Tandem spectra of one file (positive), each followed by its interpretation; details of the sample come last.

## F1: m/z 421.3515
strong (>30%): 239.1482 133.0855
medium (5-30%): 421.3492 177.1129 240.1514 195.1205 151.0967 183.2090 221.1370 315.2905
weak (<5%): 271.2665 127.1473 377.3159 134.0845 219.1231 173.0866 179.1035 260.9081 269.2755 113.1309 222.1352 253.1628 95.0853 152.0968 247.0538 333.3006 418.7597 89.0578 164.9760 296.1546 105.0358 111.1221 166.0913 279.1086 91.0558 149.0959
Likely formula C23H48O6 ([M+H]+, ion C23H49O6+). Class: Organooxygen compounds. tR 6.8 min.
Structure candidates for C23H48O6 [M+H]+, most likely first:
2-[2-[2-[2-(2-tridecoxyethoxy)ethoxy]ethoxy]ethoxy]ethanol, CCCCCCCCCCCCCOCCOCCOCCOCCOCCO 0.46
CC(C)CC(C)CC(C)CC(C)COCCOCCOCCOCCOCCO 0.04
CC(C)CC(C)CCCC(C)CCOCCOCCOCCOCCOCCO 0.03
other 0.47

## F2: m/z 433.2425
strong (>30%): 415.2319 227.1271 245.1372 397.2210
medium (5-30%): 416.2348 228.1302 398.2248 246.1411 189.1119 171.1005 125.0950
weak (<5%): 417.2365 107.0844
Ion formula probably C21H37O9+. tR 4.3 min.

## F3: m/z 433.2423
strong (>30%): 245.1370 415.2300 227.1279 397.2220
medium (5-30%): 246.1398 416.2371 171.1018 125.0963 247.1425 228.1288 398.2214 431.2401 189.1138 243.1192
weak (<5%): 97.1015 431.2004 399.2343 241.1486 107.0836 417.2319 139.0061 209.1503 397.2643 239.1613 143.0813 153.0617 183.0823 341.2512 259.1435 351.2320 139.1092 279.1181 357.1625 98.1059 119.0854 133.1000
Ion formula probably C21H37O9+. tR 4.2 min.

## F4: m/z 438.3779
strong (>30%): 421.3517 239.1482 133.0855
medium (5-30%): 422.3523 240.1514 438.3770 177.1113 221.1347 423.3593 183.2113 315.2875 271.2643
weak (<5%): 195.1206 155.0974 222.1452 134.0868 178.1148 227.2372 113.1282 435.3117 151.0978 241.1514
Likely formula C23H48O6 ([M+NH4]+, ion C23H52NO6+). Class: Organooxygen compounds. tR 6.7 min.
Structure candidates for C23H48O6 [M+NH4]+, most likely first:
2-[2-[2-[2-(2-tridecoxyethoxy)ethoxy]ethoxy]ethoxy]ethanol, CCCCCCCCCCCCCOCCOCCOCCOCCOCCO 0.37
CCCCCCCCCCC(C)COCCOCCOCCOCCOCCO (in silico) 0.03
other 0.60

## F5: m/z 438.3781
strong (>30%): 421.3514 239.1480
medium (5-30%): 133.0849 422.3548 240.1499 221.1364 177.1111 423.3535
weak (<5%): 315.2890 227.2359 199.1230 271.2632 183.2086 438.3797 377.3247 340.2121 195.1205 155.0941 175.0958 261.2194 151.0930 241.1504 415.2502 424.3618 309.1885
Likely formula C23H48O6 ([M+NH4]+, ion C23H52NO6+). Class: Organooxygen compounds. tR 6.7 min.
Structure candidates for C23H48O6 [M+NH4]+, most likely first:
2-[2-[2-[2-(2-tridecoxyethoxy)ethoxy]ethoxy]ethoxy]ethanol, CCCCCCCCCCCCCOCCOCCOCCOCCOCCO 0.37
CCCCCCCCCCC(C)COCCOCCOCCOCCOCCO (in silico) 0.03
other 0.60

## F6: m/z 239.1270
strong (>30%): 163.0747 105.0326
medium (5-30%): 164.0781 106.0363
Likely formula C13H18O4 ([M+H]+, ion C13H19O4+). Class: Benzene and substituted derivatives. tR 3.9 min.
Structure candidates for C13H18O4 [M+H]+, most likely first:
1-(2-hydroxypropoxy)propan-2-yl benzoate, CC(O)COCC(C)OC(=O)c1ccccc1 0.30
3-(3-hydroxypropoxy)propyl benzoate, O=C(OCCCOCCCO)c1ccccc1 0.12
2-(2-hydroxypropoxy)propyl benzoate, CC(O)COC(C)COC(=O)c1ccccc1 0.06
1-(1-hydroxypropan-2-yloxy)propan-2-yl benzoate, CC(CO)OCC(C)OC(=O)c1ccccc1 0.06
2-(1-hydroxypropan-2-yloxy)propyl benzoate, CC(CO)OC(C)COC(=O)c1ccccc1 0.03
other 0.43

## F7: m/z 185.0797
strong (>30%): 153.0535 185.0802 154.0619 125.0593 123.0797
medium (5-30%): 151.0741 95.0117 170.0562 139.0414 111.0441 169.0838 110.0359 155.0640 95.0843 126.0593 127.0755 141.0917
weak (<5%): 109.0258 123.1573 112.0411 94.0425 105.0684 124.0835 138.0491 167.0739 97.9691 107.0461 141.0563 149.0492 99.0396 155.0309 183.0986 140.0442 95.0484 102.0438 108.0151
Ion formula C9H13O4+; adduct and structure open. Class: Phenols. May be an in-source fragment. tR 2.2 min.

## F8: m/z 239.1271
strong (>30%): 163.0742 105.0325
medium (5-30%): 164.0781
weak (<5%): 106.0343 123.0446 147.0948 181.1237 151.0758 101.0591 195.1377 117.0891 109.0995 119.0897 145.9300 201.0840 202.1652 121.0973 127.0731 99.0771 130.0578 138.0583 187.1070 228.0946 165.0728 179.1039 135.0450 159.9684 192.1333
Likely formula C13H18O4 ([M+H]+, ion C13H19O4+). Class: Benzene and substituted derivatives. tR 3.9 min.
Structure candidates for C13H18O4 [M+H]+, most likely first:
1-(2-hydroxypropoxy)propan-2-yl benzoate, CC(O)COCC(C)OC(=O)c1ccccc1 0.30
3-(3-hydroxypropoxy)propyl benzoate, O=C(OCCCOCCCO)c1ccccc1 0.12
2-(2-hydroxypropoxy)propyl benzoate, CC(O)COC(C)COC(=O)c1ccccc1 0.06
1-(1-hydroxypropan-2-yloxy)propan-2-yl benzoate, CC(CO)OCC(C)OC(=O)c1ccccc1 0.06
2-(1-hydroxypropan-2-yloxy)propyl benzoate, CC(CO)OC(C)COC(=O)c1ccccc1 0.03
other 0.43

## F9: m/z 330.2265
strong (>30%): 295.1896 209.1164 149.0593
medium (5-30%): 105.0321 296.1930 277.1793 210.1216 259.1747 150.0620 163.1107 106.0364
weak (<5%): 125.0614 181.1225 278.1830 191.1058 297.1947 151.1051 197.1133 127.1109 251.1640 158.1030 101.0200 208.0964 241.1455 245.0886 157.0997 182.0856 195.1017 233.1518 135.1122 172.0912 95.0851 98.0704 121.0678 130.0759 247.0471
Likely formula C17H28O5 ([M+NH4]+, ion C17H32NO5+). tR 3.8 min.

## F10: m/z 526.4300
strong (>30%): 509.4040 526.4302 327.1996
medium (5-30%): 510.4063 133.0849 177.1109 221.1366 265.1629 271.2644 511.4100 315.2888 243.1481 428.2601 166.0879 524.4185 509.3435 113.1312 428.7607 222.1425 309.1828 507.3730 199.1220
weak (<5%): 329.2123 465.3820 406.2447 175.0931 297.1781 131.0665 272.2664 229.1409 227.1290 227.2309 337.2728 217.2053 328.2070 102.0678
Likely formula C27H56O8 ([M+NH4]+, ion C27H60NO8+). Class: Organooxygen compounds. tR 6.6 min.
Structure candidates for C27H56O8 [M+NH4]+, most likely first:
CC(C)CCCCCCCCCCOCCOCCOCCOCCOCCOCCOCCO 0.15
CCCCCCCCCCCCCOCCOCCOCCOCCOCCOCCOCCO 0.13
other 0.72

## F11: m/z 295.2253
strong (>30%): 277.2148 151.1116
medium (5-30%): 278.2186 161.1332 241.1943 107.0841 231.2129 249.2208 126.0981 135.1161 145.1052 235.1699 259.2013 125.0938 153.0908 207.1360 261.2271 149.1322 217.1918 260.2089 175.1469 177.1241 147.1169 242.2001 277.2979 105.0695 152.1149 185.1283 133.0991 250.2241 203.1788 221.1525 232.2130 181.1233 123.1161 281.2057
Ion formula C18H31O3+; adduct and structure open. tR 6.2 min.

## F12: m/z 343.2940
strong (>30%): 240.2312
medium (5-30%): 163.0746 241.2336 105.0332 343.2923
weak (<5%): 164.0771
Ion formula C19H39N2O3+; adduct and structure open. Class: Carboxylic acids and derivatives. tR 4.6 min.

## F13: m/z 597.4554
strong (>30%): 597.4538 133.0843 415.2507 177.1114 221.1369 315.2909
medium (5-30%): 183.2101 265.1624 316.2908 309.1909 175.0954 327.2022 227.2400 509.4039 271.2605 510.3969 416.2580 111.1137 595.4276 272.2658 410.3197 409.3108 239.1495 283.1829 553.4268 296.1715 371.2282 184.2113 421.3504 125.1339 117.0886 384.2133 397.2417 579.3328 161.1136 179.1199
Likely formula C31H64O10 ([M+H]+, ion C31H65O10+). Class: Organooxygen compounds. tR 6.7 min.
Structure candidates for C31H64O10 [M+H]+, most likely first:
CCCCCCCCCCCCCOCCOCCOCCOCCOCCOCCOCCOCCOCCO 0.16
CC(C)CCCCCCCCCCOCCOCCOCCOCCOCCOCCOCCOCCOCCO 0.05
other 0.79

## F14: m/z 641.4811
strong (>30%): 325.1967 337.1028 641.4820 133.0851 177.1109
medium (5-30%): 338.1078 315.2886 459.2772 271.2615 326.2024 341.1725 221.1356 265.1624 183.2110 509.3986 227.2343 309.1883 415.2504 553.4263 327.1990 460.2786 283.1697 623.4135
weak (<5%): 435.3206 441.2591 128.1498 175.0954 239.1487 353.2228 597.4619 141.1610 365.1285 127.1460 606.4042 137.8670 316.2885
Likely formula C33H68O11 ([M+H]+, ion C33H69O11+). Class: Organooxygen compounds. tR 6.7 min.
Structure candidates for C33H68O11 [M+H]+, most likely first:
C13-Alcohol-10-ethoxylate, CCCCCCCCCCCCCOCCOCCOCCOCCOCCOCCOCCOCCOCCOCCO 0.23
CC(C)CCCCCCCCCCOCCOCCOCCOCCOCCOCCOCCOCCOCCOCCO 0.07
other 0.70

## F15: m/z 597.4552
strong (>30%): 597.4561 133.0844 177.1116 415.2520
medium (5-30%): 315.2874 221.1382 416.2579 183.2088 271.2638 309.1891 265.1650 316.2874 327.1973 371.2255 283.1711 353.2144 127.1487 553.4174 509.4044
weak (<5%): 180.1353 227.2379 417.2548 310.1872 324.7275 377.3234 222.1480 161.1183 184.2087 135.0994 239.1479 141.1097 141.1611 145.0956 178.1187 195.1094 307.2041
Likely formula C31H64O10 ([M+H]+, ion C31H65O10+). Class: Organooxygen compounds. tR 6.7 min.
Structure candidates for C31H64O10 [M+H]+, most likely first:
CCCCCCCCCCCCCOCCOCCOCCOCCOCCOCCOCCOCCOCCO 0.16
CC(C)CCCCCCCCCCOCCOCCOCCOCCOCCOCCOCCOCCOCCO 0.05
other 0.79

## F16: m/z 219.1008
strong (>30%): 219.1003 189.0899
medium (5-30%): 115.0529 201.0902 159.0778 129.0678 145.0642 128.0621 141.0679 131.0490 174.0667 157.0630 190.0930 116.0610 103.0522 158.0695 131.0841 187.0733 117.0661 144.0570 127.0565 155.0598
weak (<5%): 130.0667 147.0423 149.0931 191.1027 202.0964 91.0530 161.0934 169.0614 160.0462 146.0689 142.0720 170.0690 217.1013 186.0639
Ion formula C13H15O3+; adduct and structure open. May be an in-source fragment. tR 2.7 min.

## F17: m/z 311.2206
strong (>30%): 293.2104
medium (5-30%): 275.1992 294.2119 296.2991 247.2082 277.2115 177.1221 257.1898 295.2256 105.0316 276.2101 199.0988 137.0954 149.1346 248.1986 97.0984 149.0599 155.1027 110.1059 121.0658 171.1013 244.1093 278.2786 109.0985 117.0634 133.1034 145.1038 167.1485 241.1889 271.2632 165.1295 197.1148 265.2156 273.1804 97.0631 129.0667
Ion formula C18H31O4+; adduct and structure open. tR 5.6 min.

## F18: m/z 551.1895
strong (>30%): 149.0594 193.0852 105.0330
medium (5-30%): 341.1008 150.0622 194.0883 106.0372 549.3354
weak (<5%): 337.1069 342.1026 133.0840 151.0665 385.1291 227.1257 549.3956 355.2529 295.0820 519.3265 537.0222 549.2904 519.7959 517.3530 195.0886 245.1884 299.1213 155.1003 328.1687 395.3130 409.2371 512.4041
Likely formula C30H30O10 ([M+H]+, ion C30H31O10+). Class: Benzene and substituted derivatives. tR 6.0 min.
Structure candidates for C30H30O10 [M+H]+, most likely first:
O=C(OCCOCCOC(=O)c1ccccc1C(=O)OCCOCCOC(=O)c1ccccc1)c1ccccc1 (in silico) 0.22
other 0.78

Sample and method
Species: Homo sapiens
Mass spectrometer: maXis
Material: skin swab
Title: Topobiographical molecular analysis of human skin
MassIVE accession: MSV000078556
